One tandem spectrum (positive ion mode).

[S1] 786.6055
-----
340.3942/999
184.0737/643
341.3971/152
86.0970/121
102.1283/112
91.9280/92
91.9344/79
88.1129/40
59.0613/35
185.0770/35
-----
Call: Main product ions: 340.3942 C23H50N+, 86.0970 C5H12N+. phosphatidylcholine; PC 36:2; C44H84NO8P; [M+H]+. Elutes at 8.5 min.

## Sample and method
Organism or sample type: Homo sapiens
Mass spectrometer: Q-Exactive
Preparation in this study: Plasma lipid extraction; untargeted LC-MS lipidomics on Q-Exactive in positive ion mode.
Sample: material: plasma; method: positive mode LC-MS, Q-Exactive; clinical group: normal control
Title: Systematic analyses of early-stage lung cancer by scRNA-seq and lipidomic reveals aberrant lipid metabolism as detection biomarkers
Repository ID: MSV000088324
